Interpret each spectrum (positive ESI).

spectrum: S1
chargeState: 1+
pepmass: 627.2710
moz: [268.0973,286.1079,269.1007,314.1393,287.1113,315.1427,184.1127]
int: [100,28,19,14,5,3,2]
annotation: ["C16H14NO3+","C16H16NO4+",null,"C18H20NO4+",null,null,null]
Call: Composition C36H39N2O8+; not identified further. Confidence 0.99. Eluted at 279 s.
Ranked candidates for C18H19NO4 [2M+H]+: Coumarin 314, CCOC(=O)c1cc2cc3c4c(c2oc1=O)CCCN4CCC3 0.30; something else 0.70

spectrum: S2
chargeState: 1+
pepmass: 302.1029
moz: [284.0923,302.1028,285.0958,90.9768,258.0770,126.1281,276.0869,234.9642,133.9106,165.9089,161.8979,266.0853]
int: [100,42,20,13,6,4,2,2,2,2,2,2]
annotation: ["C16H14NO4+ (loss of H2O)","C16H16NO5+ (precursor)",null,null,"C14H12NO4+ (loss of C2H4O)",null,null,null,null,null,null,null]
Call: Likely formula C16H15NO5 ([M+H]+, ion C16H16NO5+). Confidence 0.95. Eluted at 207 s.

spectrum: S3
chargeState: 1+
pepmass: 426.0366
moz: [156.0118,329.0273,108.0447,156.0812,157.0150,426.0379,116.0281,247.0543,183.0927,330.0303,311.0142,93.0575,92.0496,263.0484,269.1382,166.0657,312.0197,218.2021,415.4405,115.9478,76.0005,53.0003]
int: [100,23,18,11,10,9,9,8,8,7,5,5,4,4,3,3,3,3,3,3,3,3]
annotation: ["C6H6NO2S+",null,"C6H6NO+","C11H10N+",null,"C15H16N5O4S3+ (precursor)","C3H6N3S+","C12H11N2O2S+","C12H11N2+",null,null,null,null,null,null,null,null,null,null,null,null,null]
Call: Likely formula C15H15N5O4S3 ([M+H]+, ion C15H16N5O4S3+). Confidence 0.98. Eluted at 206 s.
Ranked candidates for C15H15N5O4S3 [M+H]+: Cc1nnc(NS(=O)(=O)c2ccc(NS(=O)(=O)c3ccc(N)cc3)cc2)s1 (in silico) 0.22; something else 0.78

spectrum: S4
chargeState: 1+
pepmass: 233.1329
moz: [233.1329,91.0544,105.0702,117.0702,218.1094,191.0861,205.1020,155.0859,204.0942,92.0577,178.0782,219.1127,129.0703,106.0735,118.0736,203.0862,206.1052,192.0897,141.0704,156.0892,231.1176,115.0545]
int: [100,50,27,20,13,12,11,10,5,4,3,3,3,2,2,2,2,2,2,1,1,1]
annotation: ["C18H17+ (precursor)","C7H7+","C8H9+","C9H9+","C17H14+•","C15H11+ (loss of C3H6)","C16H13+ (loss of C2H4)","C12H11+ (loss of C6H6)",null,null,null,null,"C10H9+",null,null,"C16H11+ (loss of C2H6)",null,null,null,null,null,null]
Call: Composition C18H17+; not identified further. Confidence 1.00. Eluted at 231 s.

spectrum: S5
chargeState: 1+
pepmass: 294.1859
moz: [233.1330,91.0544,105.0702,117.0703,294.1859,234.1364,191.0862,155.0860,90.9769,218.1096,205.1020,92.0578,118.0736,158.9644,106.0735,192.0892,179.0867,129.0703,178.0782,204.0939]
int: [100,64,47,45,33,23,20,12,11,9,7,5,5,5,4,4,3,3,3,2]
annotation: ["C18H17+ (loss of C2H7NO)","C7H7+","C8H9+","C9H9+","C20H24NO+ (precursor)",null,"C15H11+","C12H11+",null,null,"C16H13+ (loss of C4H11NO)",null,null,null,null,null,null,null,null,null]
Call: Composition C20H24NO+; not identified further. Class: Dibenzocycloheptenes. Confidence 1.00. Eluted at 238 s.

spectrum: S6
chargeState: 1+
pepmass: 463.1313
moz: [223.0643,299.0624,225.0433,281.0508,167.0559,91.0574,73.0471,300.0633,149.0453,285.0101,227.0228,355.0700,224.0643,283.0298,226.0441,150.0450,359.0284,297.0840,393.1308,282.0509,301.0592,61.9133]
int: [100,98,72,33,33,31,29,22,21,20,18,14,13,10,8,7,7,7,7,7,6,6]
annotation: [null,"C16H9F2N2O2+",null,"C16H11NO2S+•",null,"C4H11S+",null,null,null,null,null,"C19H10F3N2O2+",null,"C15H9NO3S+•",null,null,null,null,null,null,null,null]
Call: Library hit: CC1CN(c2ccc(OC(F)(F)F)cc2)CC(C)N1S(=O)(=O)c1cccc2c1CC(C(=O)O)C2; C23H25F3N2O5S; [M+H-2H2O]+. Eluted at 382 s.

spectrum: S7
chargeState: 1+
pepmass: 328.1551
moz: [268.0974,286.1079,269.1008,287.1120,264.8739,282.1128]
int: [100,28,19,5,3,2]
annotation: ["C16H14NO3+ (loss of C3H8O)","C16H16NO4+ (loss of C3H6)",null,null,null,null]
Call: Likely formula C19H21NO4 ([M+H]+, ion C19H22NO4+). Confidence 0.98. Eluted at 301 s.
Ranked candidates for C19H21NO4 [M+H]+: CC(C)OC(=O)c1cc2cc3c4c(c2oc1=O)CCCN4CCC3 0.46; CCCOC(=O)c1cc2cc3c4c(c2oc1=O)CCCN4CCC3 (in silico) 0.03; something else 0.51

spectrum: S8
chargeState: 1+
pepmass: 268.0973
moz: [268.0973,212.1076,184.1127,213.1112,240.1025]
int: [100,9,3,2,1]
annotation: ["C16H14NO3+ (precursor)","C14H14NO+ (loss of C2O2)","C13H14N+ (loss of C3O3)",null,"C15H14NO2+ (loss of CO)"]
Call: Composition C16H14NO3+; not identified further. Class: Coumarins and derivatives. Confidence 0.99. Eluted at 256 s.
Ranked candidates for C16H15NO4 [M+H-H2O]+: Coumarin 343, O=C(O)c1cc2cc3c4c(c2oc1=O)CCCN4CCC3 0.30; something else 0.70

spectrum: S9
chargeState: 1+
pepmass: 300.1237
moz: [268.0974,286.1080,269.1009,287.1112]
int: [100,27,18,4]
annotation: ["C16H14NO3+ (loss of CH4O)","C16H16NO4+ (loss of CH2)",null,null]
Call: Likely formula C17H17NO4 ([M+H]+, ion C17H18NO4+). Confidence 0.99. Eluted at 269 s.
Ranked candidates for C17H17NO4 [M+H]+: COC(=O)c1cc2cc3c4c(c2oc1=O)CCCN4CCC3 (in silico) 0.20; something else 0.80

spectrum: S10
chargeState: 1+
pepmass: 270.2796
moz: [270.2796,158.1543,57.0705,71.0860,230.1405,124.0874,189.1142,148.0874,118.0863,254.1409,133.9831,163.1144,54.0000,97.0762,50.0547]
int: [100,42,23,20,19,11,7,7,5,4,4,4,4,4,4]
annotation: ["C17H36NO+ (precursor)","C9H20NO+","C4H9+","C5H11+",null,null,null,null,null,null,null,null,null,null,null]
Call: Likely formula C17H35NO ([M+H]+, ion C17H36NO+). Confidence 0.91. Eluted at 397 s.
Ranked candidates for C17H35NO [M+H]+: N-octylnonanamide, CCCCCCCCNC(=O)CCCCCCCC 0.10; N,N-bis(2-ethylhexyl)formamide, CCCCC(CC)CN(C=O)CC(CC)CCCC 0.05; 7-methyl-N-octyloctanamide, CCCCCCCCNC(=O)CCCCCC(C)C 0.04; something else 0.81

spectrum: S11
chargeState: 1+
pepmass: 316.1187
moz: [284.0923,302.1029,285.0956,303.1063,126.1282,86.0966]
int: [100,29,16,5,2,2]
annotation: ["C16H14NO4+ (loss of CH4O)","C16H16NO5+ (loss of CH2)",null,null,null,null]
Call: Likely formula C17H17NO5 ([M+H]+, ion C17H18NO5+). Confidence 0.97. Eluted at 210 s.

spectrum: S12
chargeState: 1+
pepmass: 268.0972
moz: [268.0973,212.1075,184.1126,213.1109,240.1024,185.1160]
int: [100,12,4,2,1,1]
annotation: ["C16H14NO3+ (precursor)","C14H14NO+ (loss of C2O2)","C13H14N+ (loss of C3O3)",null,"C15H14NO2+ (loss of CO)",null]
Call: Composition C16H14NO3+; not identified further. Confidence 0.99. Eluted at 277 s.
Ranked candidates for C16H15NO4 [M+H-H2O]+: Coumarin 343, O=C(O)c1cc2cc3c4c(c2oc1=O)CCCN4CCC3 0.30; something else 0.70

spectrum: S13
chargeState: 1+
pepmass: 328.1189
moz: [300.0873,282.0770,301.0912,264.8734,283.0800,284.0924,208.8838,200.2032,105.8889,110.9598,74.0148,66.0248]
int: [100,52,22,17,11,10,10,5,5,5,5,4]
annotation: ["C16H14NO5+ (loss of C2H4)","C16H12NO4+ (loss of C2H6O)",null,null,null,"C16H14NO4+ (loss of C2H4O)",null,null,null,null,null,null]
Call: Likely formula C18H17NO5 ([M+H]+, ion C18H18NO5+). Confidence 0.91. Eluted at 222 s.

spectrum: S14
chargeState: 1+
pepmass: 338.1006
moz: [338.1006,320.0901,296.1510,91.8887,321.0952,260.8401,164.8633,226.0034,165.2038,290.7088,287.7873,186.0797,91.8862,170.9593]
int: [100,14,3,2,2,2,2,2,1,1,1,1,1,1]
annotation: ["C17H17NNaO5+ (precursor)","C17H15NNaO4+ (loss of H2O)",null,null,null,null,null,null,null,null,null,null,null,null]
Call: Likely formula C17H17NO5 ([M+Na]+, ion C17H17NNaO5+). This ion alone may not settle the call. Confidence 0.91. Eluted at 209 s.

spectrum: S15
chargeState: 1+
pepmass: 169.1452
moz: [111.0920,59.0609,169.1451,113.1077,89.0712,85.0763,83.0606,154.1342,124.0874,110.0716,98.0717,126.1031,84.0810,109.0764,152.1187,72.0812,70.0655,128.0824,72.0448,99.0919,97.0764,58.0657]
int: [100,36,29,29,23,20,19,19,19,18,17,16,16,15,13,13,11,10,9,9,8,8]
annotation: ["C6H11N2+ (loss of C2H6N2)","C2H7N2+","C8H17N4+ (precursor)","C6H13N2+ (loss of C2H4N2)",null,"C4H9N2+ (loss of C4H8N2)","C4H7N2+ (loss of C4H10N2)",null,"C6H10N3+ (loss of C2H7N)","C5H8N3+ (loss of C3H9N)","C4H8N3+ (loss of C4H9N)","C6H12N3+ (loss of C2H5N)","C5H10N+ (loss of C3H7N3)","C6H9N2+ (loss of C2H8N2)","C8H14N3+ (loss of NH3)","C4H10N+ (loss of C4H7N3)","C4H8N+ (loss of C4H9N3)",null,null,"C5H11N2+ (loss of C3H6N2)","C5H9N2+ (loss of C3H8N2)","C3H8N+"]
Call: Composition C8H17N4+; not identified further. Confidence 0.99. Eluted at 396 s.

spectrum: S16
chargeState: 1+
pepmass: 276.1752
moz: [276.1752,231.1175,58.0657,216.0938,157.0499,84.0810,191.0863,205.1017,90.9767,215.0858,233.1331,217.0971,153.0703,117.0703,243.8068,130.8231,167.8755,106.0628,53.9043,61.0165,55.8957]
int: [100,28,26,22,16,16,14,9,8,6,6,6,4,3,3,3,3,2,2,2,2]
annotation: ["C20H22N+ (precursor)","C18H15+ (loss of C2H7N)","C3H8N+","C17H12+•",null,"C5H10N+","C15H11+ (loss of C5H11N)","C16H13+ (loss of C4H9N)",null,null,"C18H17+ (loss of C2H5N)",null,"C12H9+","C9H9+",null,null,null,null,null,null,null]
Call: Likely formula C20H21N ([M+H]+, ion C20H22N+). Confidence 0.94. Eluted at 229 s.
Ranked candidates for C20H21N [M+H]+: cyclobenzaprine, CN(C)CCC=C1c2ccccc2C=Cc2ccccc21 0.45; CN(C)CCC=C1C=c2ccccc2=Cc2ccccc21 0.06; something else 0.49

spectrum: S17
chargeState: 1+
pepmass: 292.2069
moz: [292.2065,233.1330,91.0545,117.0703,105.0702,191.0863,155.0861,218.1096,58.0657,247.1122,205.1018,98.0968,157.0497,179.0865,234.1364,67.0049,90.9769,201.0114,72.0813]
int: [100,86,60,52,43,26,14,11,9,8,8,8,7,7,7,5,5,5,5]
annotation: ["C21H26N+ (precursor)","C18H17+ (loss of C3H9N)","C7H7+","C9H9+","C8H9+","C15H11+","C12H11+","C17H14+•","C3H8N+",null,"C16H13+ (loss of C5H13N)","C6H12N+",null,"C14H11+",null,null,null,null,"C4H10N+"]
Call: Likely formula C21H25N ([M+H]+, ion C21H26N+). Class: Dibenzocycloheptenes. Confidence 0.98. Eluted at 241 s.
Ranked candidates: CCN(C)CCC=C1c2ccccc2CCc2ccccc21 as [M+H]+ 0.44; CC(C)NCCC=C1c2ccccc2CCc2ccccc21 as [M+H]+ 0.17; C[N+](C)(C)CCC=C1c2ccccc2CCc2ccccc21 as [M]+ 0.06; something else 0.33

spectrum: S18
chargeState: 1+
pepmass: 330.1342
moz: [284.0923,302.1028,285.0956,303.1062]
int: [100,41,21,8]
annotation: ["C16H14NO4+ (loss of C2H6O)","C16H16NO5+ (loss of C2H4)",null,null]
Call: Likely formula C18H19NO5 ([M+H]+, ion C18H20NO5+). Confidence 0.98. Eluted at 227 s.

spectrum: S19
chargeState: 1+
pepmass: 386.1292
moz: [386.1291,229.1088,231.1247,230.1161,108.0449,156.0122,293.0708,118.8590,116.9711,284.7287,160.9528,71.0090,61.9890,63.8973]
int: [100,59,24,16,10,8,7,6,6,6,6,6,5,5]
annotation: ["C18H20N5O3S+ (precursor)","C12H13N4O+","C12H15N4O+","C12H14N4O+•","C6H6NO+","C6H6NO2S+","C12H13N4O3S+ (loss of C6H7N)",null,null,null,null,null,null,null]
Call: Likely formula C18H19N5O3S ([M+H]+, ion C18H20N5O3S+). Class: Benzene and substituted derivatives. Confidence 0.96. Eluted at 272 s.
Ranked candidates for C18H19N5O3S [M+H]+: Nc1ccc(S(=O)(=O)Nc2nc3ccccc3nc2N2CCOCC2)cc1 0.11; something else 0.89

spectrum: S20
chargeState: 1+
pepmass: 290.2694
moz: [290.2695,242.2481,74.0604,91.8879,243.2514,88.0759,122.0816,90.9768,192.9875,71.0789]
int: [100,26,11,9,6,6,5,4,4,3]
annotation: ["C16H36NO3+ (precursor)","C15H32NO+ (loss of CH4O2)","C3H8NO+",null,null,"C4H10NO+","C4H12NO3+",null,null,null]
Call: Likely formula C16H35NO3 ([M+H]+, ion C16H36NO3+). Confidence 0.92. Eluted at 266 s.

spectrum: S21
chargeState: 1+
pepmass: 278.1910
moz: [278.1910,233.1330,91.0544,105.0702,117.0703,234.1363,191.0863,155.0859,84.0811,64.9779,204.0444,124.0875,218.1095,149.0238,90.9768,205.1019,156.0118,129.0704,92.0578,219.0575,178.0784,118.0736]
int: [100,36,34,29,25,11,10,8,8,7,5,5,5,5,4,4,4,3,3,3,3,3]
annotation: ["C20H24N+ (precursor)","C18H17+ (loss of C2H7N)","C7H7+","C8H9+","C9H9+",null,"C15H11+ (loss of C5H13N)","C12H11+","C5H10N+",null,null,null,"C17H14+•",null,null,"C16H13+ (loss of C4H11N)",null,"C10H9+",null,null,null,null]
Call: Composition C20H24N+; not identified further. Confidence 1.00. Eluted at 273 s.

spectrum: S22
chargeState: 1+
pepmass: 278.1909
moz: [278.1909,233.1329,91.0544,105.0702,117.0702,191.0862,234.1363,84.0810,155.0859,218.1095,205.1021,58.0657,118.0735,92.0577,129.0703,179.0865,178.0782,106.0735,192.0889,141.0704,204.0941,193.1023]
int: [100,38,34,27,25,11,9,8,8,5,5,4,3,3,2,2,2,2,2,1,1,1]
annotation: ["C20H24N+ (precursor)","C18H17+ (loss of C2H7N)","C7H7+ benzyl/tropylium","C8H9+","C9H9+","C15H11+ (loss of C5H13N)",null,"C5H10N+","C12H11+","C17H14+•","C16H13+ (piece *C=C1c2ccccc2CCc2ccccc21)","C3H8N+ dimethyliminium",null,null,"C10H9+","C14H11+ (loss of C6H13N)",null,null,null,"C11H9+",null,"C15H13+ (loss of C5H11N)"]
Call: [M+H]+ of Amitriptyline (C20H23N); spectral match. CN(C)CCC=C1c2ccccc2CCc2ccccc21. Eluted at 241 s.

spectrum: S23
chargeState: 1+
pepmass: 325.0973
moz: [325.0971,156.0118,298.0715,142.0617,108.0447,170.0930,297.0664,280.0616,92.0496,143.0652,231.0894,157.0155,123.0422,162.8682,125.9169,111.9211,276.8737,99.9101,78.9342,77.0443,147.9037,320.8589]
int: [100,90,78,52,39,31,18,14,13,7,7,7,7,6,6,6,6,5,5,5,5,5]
annotation: ["C13H17N4O4S+ (precursor)","C6H6NO2S+",null,"C5H8N3O2+","C6H6NO+","C7H12N3O2+","C11H13N4O4S+ (loss of C2H4)",null,"C6H6N+",null,null,null,null,null,null,null,null,null,null,null,null,null]
Call: Likely formula C13H16N4O4S ([M+H]+, ion C13H17N4O4S+). Class: Benzene and substituted derivatives. Confidence 0.94. Eluted at 223 s.
Ranked candidates for C13H16N4O4S [M+H]+: CCOc1nc(NS(=O)(=O)c2ccc(N)cc2)cc(OC)n1 (in silico) 0.09; CCOc1cc(NS(=O)(=O)c2ccc(N)cc2)nc(OC)n1 (in silico) 0.05; CCOc1cc(OC)nc(NS(=O)(=O)c2ccc(N)cc2)n1 (in silico) 0.03; something else 0.83

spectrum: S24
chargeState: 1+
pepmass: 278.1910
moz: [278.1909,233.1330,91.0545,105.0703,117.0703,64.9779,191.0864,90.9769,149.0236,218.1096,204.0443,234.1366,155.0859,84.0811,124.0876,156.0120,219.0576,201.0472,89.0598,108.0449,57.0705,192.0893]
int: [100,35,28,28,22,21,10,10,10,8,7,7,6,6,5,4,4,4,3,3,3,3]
annotation: ["C20H24N+ (precursor)","C18H17+ (loss of C2H7N)","C7H7+","C8H9+","C9H9+",null,"C15H11+ (loss of C5H13N)",null,null,"C17H14+•",null,null,"C12H11+","C5H10N+",null,null,null,null,null,null,"C4H9+",null]
Call: Composition C20H24N+; not identified further. Confidence 1.00. Eluted at 305 s.

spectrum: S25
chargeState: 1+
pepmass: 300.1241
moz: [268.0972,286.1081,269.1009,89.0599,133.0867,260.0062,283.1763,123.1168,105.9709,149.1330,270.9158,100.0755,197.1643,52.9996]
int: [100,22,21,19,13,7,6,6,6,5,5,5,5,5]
annotation: ["C16H14NO3+ (loss of CH4O)","C16H16NO4+ (loss of CH2)",null,null,null,null,null,null,null,null,null,"C5H10NO+",null,null]
Call: Likely formula C17H17NO4 ([M+H]+, ion C17H18NO4+). Confidence 0.91. Eluted at 306 s.
Ranked candidates for C17H17NO4 [M+H]+: COC(=O)c1cc2cc3c4c(c2oc1=O)CCCN4CCC3 (in silico) 0.20; something else 0.80

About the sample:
Acquired on: Q Exactive
Study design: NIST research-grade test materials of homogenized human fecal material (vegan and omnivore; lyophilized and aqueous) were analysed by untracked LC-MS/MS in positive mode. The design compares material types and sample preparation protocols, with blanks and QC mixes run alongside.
This injection: run type: pooled QC; method: Q Exactive, C18 reverse phase, positive mode
Study: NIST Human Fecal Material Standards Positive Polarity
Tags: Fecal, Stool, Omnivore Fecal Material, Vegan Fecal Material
